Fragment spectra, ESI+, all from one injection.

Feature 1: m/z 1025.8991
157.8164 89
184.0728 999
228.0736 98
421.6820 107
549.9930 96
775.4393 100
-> No confident match or formula.

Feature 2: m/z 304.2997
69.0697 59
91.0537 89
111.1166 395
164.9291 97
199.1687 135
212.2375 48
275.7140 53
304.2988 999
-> Fragment formulas: 111.1166 C8H15+, 91.0537 C7H7+, 69.0697 C5H9+. Composition C21H38N+; not identified further.

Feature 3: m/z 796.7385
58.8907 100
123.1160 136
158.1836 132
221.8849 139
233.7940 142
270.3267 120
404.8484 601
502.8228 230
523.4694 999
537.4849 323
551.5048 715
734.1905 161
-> Level 3: TG 46:0 | C49H94O6 | [M+NH4]+.

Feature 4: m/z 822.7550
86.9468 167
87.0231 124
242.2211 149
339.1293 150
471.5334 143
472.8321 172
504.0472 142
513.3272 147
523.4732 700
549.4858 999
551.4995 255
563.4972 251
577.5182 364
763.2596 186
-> [M+NH4]+ of TG 48:1, C51H96O6 (rule-based lipid annotation).

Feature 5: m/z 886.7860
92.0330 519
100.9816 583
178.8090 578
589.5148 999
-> Composition C56H104NO6+; not identified further. Class: Glycerolipids.

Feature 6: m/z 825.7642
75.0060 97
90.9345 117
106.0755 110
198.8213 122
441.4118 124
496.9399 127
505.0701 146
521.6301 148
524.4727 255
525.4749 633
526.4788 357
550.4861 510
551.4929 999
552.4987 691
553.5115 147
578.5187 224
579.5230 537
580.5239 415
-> Unknown.

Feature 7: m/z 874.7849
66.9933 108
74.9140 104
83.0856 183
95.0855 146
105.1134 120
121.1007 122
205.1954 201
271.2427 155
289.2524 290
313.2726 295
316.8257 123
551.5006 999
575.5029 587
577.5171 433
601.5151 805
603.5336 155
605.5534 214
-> triacylglycerol; TG 52:3; C55H100O6; [M+NH4]+.

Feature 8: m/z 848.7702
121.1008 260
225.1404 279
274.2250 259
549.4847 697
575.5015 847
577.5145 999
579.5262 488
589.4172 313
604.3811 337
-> Lipid: TG 50:2 (C53H98O6, [M+NH4]+).

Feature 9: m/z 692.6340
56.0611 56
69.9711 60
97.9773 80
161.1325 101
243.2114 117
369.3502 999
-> Assigned ions: 369.3502 C27H45+, 161.1325 C12H17+. Fragments are those of a cholesteryl ester. Mass fits CE 20:3, C47H78O2, as [M+NH4]+.

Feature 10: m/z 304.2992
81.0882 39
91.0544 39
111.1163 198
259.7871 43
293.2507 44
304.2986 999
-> Fragment formulas: 111.1163 C8H15+, 91.0544 C7H7+. Composition C21H38N+; not identified further.

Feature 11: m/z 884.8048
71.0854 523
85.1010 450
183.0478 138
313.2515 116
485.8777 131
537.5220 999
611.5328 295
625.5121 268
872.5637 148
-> Fragments: 537.5220 C35H69O3+, 71.0854 C5H11+. Ion C57H106NO5+, likely [M+NH4]+ of C57H102O5; structure open. Class: Glycerolipids.

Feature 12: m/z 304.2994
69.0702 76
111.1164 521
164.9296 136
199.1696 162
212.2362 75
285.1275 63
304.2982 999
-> Composition C21H38N+; not identified further.

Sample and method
Source: Homo sapiens
Mass spectrometer: Thermo Q Exactive Orbitrap
This injection: extract: butanol-methanol 1:1; material: prostate cancer cells; genotype: THEM6 overexpression; strain: CWR22res; condition: CWR22res_T6_OE; chromatography: Reversed phase; Acquity CSH C18 (100 x 2.1mm, 1.7um)
Project: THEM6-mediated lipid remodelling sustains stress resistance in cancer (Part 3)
